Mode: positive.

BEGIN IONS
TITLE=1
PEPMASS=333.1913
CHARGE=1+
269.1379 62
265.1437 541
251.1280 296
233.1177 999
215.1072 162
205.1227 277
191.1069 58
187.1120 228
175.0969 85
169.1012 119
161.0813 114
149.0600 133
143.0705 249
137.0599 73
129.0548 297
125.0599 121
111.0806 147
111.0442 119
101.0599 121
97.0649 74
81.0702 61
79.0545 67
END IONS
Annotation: Ion C16H29O7+, likely [M+H]+ of C16H28O7; structure open. (p = 0.99). RT 360 s.
Peak assignments: 269.1379 C14H21O5+ (C2H8O2 lost); 265.1437 C15H21O4+ (CH8O3 lost); 251.1280 C14H19O4+ (C2H10O3 lost); 233.1177 C14H17O3+; 215.1072 C14H15O2+; 205.1227 C13H17O2+; 187.1120 C13H15O+; 175.0969 C8H15O4+; 169.1012 C13H13+; 161.0813 C7H13O4+; 149.0600 C9H9O2+; 143.0705 C7H11O3+; 137.0599 C8H9O2+; 129.0548 C6H9O3+; 125.0599 C7H9O2+; 111.0806 C7H11O+; 111.0442 C6H7O2+; 101.0599 C5H9O2+; 97.0649 C6H9O+; 81.0702 C6H9+; 79.0545 C6H7+

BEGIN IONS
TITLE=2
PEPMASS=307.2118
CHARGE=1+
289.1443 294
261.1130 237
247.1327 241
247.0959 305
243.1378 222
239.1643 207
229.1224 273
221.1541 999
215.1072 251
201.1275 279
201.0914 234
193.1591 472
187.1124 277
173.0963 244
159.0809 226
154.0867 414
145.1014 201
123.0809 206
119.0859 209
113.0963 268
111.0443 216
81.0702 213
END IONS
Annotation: Composition C15H31O6+; not identified further. This ion alone may not settle the call. (p = 0.96). RT 363 s.
Peak assignments: 239.1643 C14H23O3+ (CH8O3 lost); 221.1541 C14H21O2+ (CH10O4 lost); 193.1591 C13H21O+; 159.0809 C11H11O+; 145.1014 C11H13+; 123.0809 C8H11O+; 119.0859 C9H11+; 113.0963 C7H13O+; 111.0443 C6H7O2+; 81.0702 C6H9+

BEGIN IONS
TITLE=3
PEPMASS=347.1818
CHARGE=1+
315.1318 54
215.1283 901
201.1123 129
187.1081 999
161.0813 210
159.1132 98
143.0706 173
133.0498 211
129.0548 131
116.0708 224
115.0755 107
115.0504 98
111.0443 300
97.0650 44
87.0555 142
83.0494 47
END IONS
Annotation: Ion C15H27N2O7+, likely [M+H]+ of C15H26N2O7; structure open. Class: Carboxylic acids and derivatives. (p = 0.90). RT 363 s.
Peak assignments: 215.1283 C11H19O4+; 201.1123 C10H17O4+; 187.1081 C8H15N2O3+; 161.0813 C7H13O4+; 159.1132 C7H15N2O2+; 143.0706 C7H11O3+; 133.0498 C5H9O4+; 129.0548 C6H9O3+; 116.0708 C5H10NO2+; 115.0755 C6H11O2+; 115.0504 C4H7N2O2+; 111.0443 C6H7O2+; 97.0650 C6H9O+; 87.0555 C3H7N2O+; 83.0494 C5H7O+

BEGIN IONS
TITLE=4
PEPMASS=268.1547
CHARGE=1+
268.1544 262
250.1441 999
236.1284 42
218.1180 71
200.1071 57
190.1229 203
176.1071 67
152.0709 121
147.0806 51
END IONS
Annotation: Composition C14H22NO4+; not identified further. (p = 1.00). RT 366 s.
Peak assignments: 268.1544 C14H22NO4+ (precursor); 250.1441 C14H20NO3+ (H2O lost); 236.1284 C13H18NO3+ (CH4O lost); 218.1180 C13H16NO2+ (CH6O2 lost); 200.1071 C13H14NO+ (CH8O3 lost); 190.1229 C12H16NO+ (C2H6O3 lost); 176.1071 C11H14NO+ (C3H8O3 lost); 152.0709 C8H10NO2+; 147.0806 C10H11O+

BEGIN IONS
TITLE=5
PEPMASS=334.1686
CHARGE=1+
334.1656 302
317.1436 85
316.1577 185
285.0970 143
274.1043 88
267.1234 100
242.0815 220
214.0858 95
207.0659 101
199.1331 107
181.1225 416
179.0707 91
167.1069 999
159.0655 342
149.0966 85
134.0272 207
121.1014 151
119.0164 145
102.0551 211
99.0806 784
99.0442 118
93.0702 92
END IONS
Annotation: Best ion formula, uncertain: C15H28NO5S+. (p = 0.82). RT 366 s.
Peak assignments: 334.1656 C15H28NO5S+ (precursor); 316.1577 C15H26NO4S+ (H2O lost); 199.1331 C11H19O3+; 181.1225 C11H17O2+; 179.0707 C10H11O3+; 167.1069 C10H15O2+; 159.0655 C7H11O4+; 149.0966 C10H13O+; 134.0272 C4H8NO2S+; 121.1014 C9H13+; 119.0164 C4H7O2S+; 102.0551 C4H8NO2+; 99.0806 C6H11O+; 99.0442 C5H7O2+; 93.0702 C7H9+

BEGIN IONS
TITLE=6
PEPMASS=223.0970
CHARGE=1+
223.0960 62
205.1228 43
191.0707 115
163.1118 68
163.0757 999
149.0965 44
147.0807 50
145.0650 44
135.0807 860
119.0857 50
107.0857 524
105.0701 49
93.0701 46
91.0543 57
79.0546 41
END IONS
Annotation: Composition C12H15O4+; not identified further. (p = 1.00). RT 374 s.
Peak assignments: 223.0960 C12H15O4+ (precursor); 191.0707 C11H11O3+ (CH4O lost); 163.0757 C10H11O2+ (C2H4O2 lost); 149.0965 C10H13O+ (C2H2O3 lost); 147.0807 C10H11O+ (C2H4O3 lost); 145.0650 C10H9O+ (C2H6O3 lost); 135.0807 C9H11O+ (C3H4O3 lost); 119.0857 C9H11+; 107.0857 C8H11+; 105.0701 C8H9+; 93.0701 C7H9+; 91.0543 C7H7+; 79.0546 C6H7+

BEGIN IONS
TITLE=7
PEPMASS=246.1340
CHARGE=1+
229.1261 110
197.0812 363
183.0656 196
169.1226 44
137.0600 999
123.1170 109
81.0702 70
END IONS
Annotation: Ion C11H20NO5+, likely [M+NH4]+ of C11H16O5; structure open. (p = 0.97). RT 378 s.
Peak assignments: 197.0812 C10H13O4+ (CH7NO lost); 183.0656 C9H11O4+ (C2H9NO lost); 169.1226 C10H17O2+ (CH3NO3 lost); 137.0600 C8H9O2+; 123.1170 C9H15+; 81.0702 C6H9+

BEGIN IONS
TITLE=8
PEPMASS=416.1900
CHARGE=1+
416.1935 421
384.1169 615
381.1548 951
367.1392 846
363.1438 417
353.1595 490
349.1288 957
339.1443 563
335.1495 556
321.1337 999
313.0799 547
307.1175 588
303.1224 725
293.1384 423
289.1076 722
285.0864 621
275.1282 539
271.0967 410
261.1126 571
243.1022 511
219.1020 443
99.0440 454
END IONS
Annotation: No confident match or formula. RT 381 s.

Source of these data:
Source given for the study: environmental samples
Acquired on: Q Exactive
Study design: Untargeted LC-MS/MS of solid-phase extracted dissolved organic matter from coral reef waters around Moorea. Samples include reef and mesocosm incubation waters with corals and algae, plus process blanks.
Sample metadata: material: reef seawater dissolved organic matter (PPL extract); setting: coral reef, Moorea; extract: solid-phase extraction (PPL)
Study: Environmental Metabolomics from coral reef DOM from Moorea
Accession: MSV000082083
